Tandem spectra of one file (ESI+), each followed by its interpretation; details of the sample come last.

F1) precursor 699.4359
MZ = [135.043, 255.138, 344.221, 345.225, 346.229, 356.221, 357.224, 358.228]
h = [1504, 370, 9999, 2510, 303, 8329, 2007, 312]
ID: Unassigned. RT 447 s.

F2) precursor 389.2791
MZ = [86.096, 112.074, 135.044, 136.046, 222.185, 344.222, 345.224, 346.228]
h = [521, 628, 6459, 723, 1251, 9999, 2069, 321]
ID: C23H37N2O3+; most likely C23H33NO3 as [M+NH4]+. No structure assigned. (p = 0.91). RT 446 s.
Annotated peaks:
  344.222 C21H30NO3+ loss of C2H7N
  222.185 C14H24NO+
  86.096 C5H12N+
Structure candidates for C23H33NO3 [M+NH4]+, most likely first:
  11-(1,3-benzodioxol-5-yl)-1-piperidin-1-ylundec-10-en-1-one, O=C(CCCCCCCCC=Cc1ccc2c(c1)OCO2)N1CCCCC1 (in silico): 0.21
  none of these: 0.79

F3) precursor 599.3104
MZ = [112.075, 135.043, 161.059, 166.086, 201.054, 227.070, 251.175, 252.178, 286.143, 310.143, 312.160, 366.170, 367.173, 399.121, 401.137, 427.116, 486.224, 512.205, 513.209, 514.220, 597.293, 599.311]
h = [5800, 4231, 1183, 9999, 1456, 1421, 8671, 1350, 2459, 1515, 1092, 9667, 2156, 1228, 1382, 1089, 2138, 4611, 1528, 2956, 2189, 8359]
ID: C36H43N2O6+; most likely C36H42N2O6 as [M+H]+. No structure assigned. Class: Benzodioxoles. (p = 0.92). RT 463 s.
Annotated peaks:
  599.311 C36H43N2O6+ precursor
  514.220 C31H32NO6+ loss of C5H11N
  512.205 C31H30NO6+ loss of C5H13N
  486.224 C30H32NO5+
  427.116 C26H19O6+
  401.137 C25H21O5+
  399.121 C25H19O5+
  366.170 C22H24NO4+
  312.160 C19H22NO3+
  310.143 C19H20NO3+
  286.143 C17H20NO3+
  251.175 C14H23N2O2+
  227.070 C14H11O3+
  201.054 C12H9O3+
  166.086 C9H12NO2+
  161.059 C10H9O2+
  112.075 C6H10NO+
Structure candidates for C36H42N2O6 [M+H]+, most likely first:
  O=C(C1C(C=Cc2ccc3c(c2)OCO3)C(CCC=Cc2ccc3c(c2)OCO3)C1C(=O)N1CCCCC1)N1CCCCC1 (in silico): 0.11
  O=C(C1C=CC(c2ccc3c(c2)OCO3)C(CCC=Cc2ccc3c(c2)OCO3)C1C(=O)N1CCCCC1)N1CCCCC1 (in silico): 0.04
  none of these: 0.85

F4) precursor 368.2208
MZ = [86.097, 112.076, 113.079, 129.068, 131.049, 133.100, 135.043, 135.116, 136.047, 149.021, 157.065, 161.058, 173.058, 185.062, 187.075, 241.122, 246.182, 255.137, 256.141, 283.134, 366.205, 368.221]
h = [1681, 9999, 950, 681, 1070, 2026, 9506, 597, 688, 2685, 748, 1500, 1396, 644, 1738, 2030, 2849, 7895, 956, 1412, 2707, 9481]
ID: Composition C23H30NO3+; not identified further. Class: Benzodioxoles. (p = 0.99). RT 450 s.
Annotated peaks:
  368.221 C23H30NO3+ precursor
  255.137 C17H19O2+
  241.122 C16H17O2+
  187.075 C12H11O2+
  161.058 C10H9O2+
  157.065 C11H9O+
  135.116 C10H15+
  131.049 C9H7O+
  129.068 C10H9+
  112.076 C6H10NO+

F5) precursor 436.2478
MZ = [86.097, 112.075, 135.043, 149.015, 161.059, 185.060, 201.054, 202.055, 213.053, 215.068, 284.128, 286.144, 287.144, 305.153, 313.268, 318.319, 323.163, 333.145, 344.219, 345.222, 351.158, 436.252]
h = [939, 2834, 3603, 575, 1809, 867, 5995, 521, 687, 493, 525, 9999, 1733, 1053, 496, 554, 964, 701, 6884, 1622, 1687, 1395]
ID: Composition C27H34NO4+; not identified further. (p = 0.97). RT 449 s.
Annotated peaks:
  351.158 C22H23O4+ loss of C5H11N
  344.219 C21H30NO3+ loss of C6H4O
  333.145 C22H21O3+
  323.163 C21H23O3+
  305.153 C21H21O2+
  286.144 C17H20NO3+
  284.128 C17H18NO3+
  215.068 C13H11O3+
  213.053 C13H9O3+
  201.054 C12H9O3+
  185.060 C12H9O2+
  161.059 C10H9O2+
  112.075 C6H10NO+
  86.097 C5H12N+

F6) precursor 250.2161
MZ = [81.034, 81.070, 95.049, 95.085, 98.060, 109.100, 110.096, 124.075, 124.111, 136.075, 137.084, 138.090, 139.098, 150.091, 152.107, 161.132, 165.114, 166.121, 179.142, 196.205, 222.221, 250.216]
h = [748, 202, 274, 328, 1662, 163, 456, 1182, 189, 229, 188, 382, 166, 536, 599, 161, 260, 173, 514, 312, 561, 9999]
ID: Composition C16H28NO+; not identified further. (p = 1.00). RT 447 s.
Annotated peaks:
  250.216 C16H28NO+ precursor
  222.221 C15H28N+ loss of CO
  196.205 C13H26N+ loss of C3H2O
  179.142 C12H19O+ loss of C4H9N
  166.121 C10H16NO+ loss of C6H12
  165.114 C10H15NO+•
  161.132 C12H17+ loss of C4H11NO
  152.107 C9H14NO+ loss of C7H14
  150.091 C9H12NO+
  138.090 C8H12NO+
  136.075 C8H10NO+
  124.111 C8H14N+
  124.075 C7H10NO+
  110.096 C7H12N+
  109.100 C8H13+
  98.060 C5H8NO+
  95.085 C7H11+
  95.049 C6H7O+
  81.070 C6H9+
  81.034 C5H5O+

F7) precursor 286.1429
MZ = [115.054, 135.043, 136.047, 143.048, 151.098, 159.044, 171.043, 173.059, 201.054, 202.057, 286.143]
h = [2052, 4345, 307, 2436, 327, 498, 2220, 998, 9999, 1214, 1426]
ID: [M+H]+ of Piperine (C17H19NO3); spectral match. O=C(C=CC=Cc1ccc2c(c1)OCO2)N1CCCCC1 Co-elutes with F3, which gives this ion as a fragment: possibly formed in the source. RT 466 s.
Annotated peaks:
  286.143 C17H20NO3+ precursor
  201.054 C12H9O3+ (*C(=O)C=CC=Cc1ccc2c(c1)OCO2)
  173.059 C11H9O2+ (*C=CC=Cc1ccc2c(c1)OCO2)
  171.043 C11H7O2+
  159.044 C10H7O2+
  143.048 C10H7O+
  115.054 C9H7+

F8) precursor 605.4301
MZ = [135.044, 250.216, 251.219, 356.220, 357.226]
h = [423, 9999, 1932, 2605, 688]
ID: No annotation. RT 449 s.

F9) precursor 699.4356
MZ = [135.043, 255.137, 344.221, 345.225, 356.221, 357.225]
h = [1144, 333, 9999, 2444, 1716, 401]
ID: No annotation. RT 445 s.

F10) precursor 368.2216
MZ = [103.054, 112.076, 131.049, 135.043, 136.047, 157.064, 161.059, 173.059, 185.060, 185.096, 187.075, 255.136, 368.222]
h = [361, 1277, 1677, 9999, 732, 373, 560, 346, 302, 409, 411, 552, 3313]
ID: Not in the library, but it fragments like Pipernonaline (O=C(C=CCCCCC=Cc1ccc2c(c1)OCO2)N1CCCCC1) offset by +26.0157 = +C2H2. 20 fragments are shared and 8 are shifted. So [M+H]+ of C23H29NO3. The formula is firmer than the structure. RT 461 s.
Annotated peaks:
  368.222 C23H30NO3+ precursor
  255.136 C17H19O2+
  187.075 C12H11O2+
  185.060 C12H9O2+
  173.059 C11H9O2+
  161.059 C10H9O2+
  157.064 C11H9O+
  131.049 C9H7O+
  112.076 C6H10NO+
  103.054 C8H7+

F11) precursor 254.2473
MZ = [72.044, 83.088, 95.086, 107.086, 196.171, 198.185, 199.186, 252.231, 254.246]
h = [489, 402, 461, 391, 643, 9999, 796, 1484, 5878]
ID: Composition C16H32NO+; not identified further. (p = 0.99). RT 468 s.
Annotated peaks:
  254.246 C16H32NO+ precursor
  198.185 C12H24NO+ loss of C4H8
  95.086 C7H11+
  72.044 C3H6NO+

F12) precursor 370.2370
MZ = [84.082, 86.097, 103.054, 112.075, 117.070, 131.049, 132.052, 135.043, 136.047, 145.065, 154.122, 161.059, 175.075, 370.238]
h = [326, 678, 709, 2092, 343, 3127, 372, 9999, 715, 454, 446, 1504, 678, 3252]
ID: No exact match. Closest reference: Piperolein B, O=C(CCCCCCC=Cc1ccc2c(c1)OCO2)N1CCCCC1 ([M+H]+ 344.2220), shifted by +26.0157 (+C2H2). (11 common, 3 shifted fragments) Ion C23H32NO3+, neutral C23H31NO3. The formula is firmer than the structure. RT 467 s.
Annotated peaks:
  370.238 C23H32NO3+ precursor
  175.075 C11H11O2+
  161.059 C10H9O2+
  154.122 C9H16NO+
  145.065 C10H9O+
  131.049 C9H7O+
  117.070 C9H9+
  112.075 C6H10NO+
  103.054 C8H7+
  86.097 C5H12N+

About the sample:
Source given for the study: food metagenome
Instrument: maXis
Preparation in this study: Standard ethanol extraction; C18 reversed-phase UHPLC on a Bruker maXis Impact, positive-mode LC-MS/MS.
Run details: method: C18 RP-UHPLC, positive mode, maXis Impact; extract: ethanol
Title: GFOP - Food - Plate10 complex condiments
Keywords: Global FoodOmics, GFOP, food, complex, condiment, metabolome
